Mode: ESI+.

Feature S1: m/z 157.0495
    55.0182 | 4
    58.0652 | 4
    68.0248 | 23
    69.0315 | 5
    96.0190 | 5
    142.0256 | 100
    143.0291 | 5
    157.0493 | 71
C7H9O4+; most likely C7H8O4 as [M+H]+. No structure assigned. Class: Pyrans. Estimated probability 0.98. tR 1.0 min.
Possible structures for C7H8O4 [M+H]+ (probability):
  5-hydroxy-3-methoxy-2-methylpyran-4-one, COc1c(C)occ(O)c1=O (in silico): 0.06
  3-hydroxy-5-methoxy-2-methylpyran-4-one, COc1coc(C)c(O)c1=O (in silico): 0.05
  2-ethyl-3,5-dihydroxypyran-4-one, CCc1occ(O)c(=O)c1O: 0.04
  not listed: 0.85

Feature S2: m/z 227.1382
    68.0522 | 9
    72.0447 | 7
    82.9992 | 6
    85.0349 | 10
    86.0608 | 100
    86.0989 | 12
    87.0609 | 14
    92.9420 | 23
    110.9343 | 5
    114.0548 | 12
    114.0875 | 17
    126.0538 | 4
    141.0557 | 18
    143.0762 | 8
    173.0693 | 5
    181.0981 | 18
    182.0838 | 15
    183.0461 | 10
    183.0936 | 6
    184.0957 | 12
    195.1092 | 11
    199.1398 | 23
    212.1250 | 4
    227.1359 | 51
Main product ions: 181.0981 C9H13N2O2+, 86.0608 C4H8NO+. C11H19N2O3+; most likely C11H18N2O3 as [M+H]+. No structure assigned. Class: Carboxylic acids and derivatives. Estimated probability 0.93. tR 1.0 min.
Possible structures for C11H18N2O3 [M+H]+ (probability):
  cyclo(L-Leu-L-4-Hyp), CC(C)CC1NC(=O)C2CC(O)CN2C1=O: 0.32
  cyclo(2-Hydroxy-Pro-Leu), CC(C)CC1NC(=O)C2(O)CCCN2C1=O: 0.05
  not listed: 0.63

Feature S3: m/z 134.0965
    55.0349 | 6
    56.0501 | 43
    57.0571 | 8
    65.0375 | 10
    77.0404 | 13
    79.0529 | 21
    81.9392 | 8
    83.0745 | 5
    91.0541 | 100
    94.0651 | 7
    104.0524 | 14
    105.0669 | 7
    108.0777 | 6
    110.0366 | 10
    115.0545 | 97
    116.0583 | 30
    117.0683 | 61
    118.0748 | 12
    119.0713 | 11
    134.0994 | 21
Main product ions: 117.0683 C9H9+, 91.0541 C7H7+, 56.0501 C3H6N+. Composition C9H12N+; not identified further. Estimated probability 1.00. tR 1.2 min.
Possible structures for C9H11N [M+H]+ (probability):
  1-phenylpropan-2-imine, CC(=N)Cc1ccccc1: 0.08
  3-phenylprop-1-en-1-amine, NC=CCc1ccccc1: 0.07
  not listed: 0.85

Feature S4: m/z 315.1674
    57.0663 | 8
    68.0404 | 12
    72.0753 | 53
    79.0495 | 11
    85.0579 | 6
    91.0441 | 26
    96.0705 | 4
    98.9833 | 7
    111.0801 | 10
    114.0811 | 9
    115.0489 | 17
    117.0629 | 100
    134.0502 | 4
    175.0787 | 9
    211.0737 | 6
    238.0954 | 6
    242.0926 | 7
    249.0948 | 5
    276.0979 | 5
Unknown. tR 1.2 min.

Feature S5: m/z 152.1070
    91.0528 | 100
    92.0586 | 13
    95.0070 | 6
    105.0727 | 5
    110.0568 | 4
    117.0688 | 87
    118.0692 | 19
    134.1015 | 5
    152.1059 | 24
Fragment formulas: 117.0688 C9H9+, 91.0528 C7H7+. Composition C9H14NO+; not identified further. Class: Benzene and substituted derivatives. Estimated probability 1.00. tR 1.3 min.

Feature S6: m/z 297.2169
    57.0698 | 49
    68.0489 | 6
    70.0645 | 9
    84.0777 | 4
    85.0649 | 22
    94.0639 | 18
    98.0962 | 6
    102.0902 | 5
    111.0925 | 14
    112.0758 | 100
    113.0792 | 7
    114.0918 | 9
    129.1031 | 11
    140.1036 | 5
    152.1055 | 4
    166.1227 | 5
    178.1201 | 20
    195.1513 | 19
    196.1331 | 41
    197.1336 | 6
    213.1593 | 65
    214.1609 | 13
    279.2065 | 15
Peaks explained: 213.1593 C11H21N2O2+, 112.0758 C6H10NO+, 57.0698 C4H9+. Composition C16H29N2O3+; not identified further. Estimated probability 0.99. tR 1.4 min.

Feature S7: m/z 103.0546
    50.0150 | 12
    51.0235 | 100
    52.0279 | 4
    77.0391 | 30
Main product ions: 77.0391 C6H5+, 51.0235 C4H3+. Composition C8H7+; not identified further. Estimated probability 0.99. tR 1.5 min.

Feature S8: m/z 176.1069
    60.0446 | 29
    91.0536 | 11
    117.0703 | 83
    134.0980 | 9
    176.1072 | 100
Assigned ions: 117.0703 C9H9+, 91.0536 C7H7+, 60.0446 C2H6NO+. Composition C11H14NO+; not identified further. Estimated probability 1.00. tR 1.5 min.
Possible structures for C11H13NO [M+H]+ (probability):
  4-benzyl-2-methyl-4,5-dihydro-1,3-oxazole, CC1=NC(Cc2ccccc2)CO1: 0.13
  not listed: 0.87

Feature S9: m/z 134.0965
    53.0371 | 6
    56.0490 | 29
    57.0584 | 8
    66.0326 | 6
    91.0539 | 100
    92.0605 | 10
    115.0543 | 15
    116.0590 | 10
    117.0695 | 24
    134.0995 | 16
Fragment formulas: 91.0539 C7H7+, 56.0490 C3H6N+. Composition C9H12N+; not identified further. Estimated probability 1.00. tR 1.5 min.

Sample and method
Species: Antarctic bacteria
Instrument: Agilent QTOF
Study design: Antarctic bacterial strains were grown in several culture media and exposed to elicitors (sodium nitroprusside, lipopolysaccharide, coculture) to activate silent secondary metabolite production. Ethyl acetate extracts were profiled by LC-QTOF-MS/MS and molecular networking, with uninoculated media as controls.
Medium: GYA
Treatment: untreated control
Study: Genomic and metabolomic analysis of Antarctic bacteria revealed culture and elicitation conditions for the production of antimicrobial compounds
Keywords: Metabolome, Antarctic, Bacteria
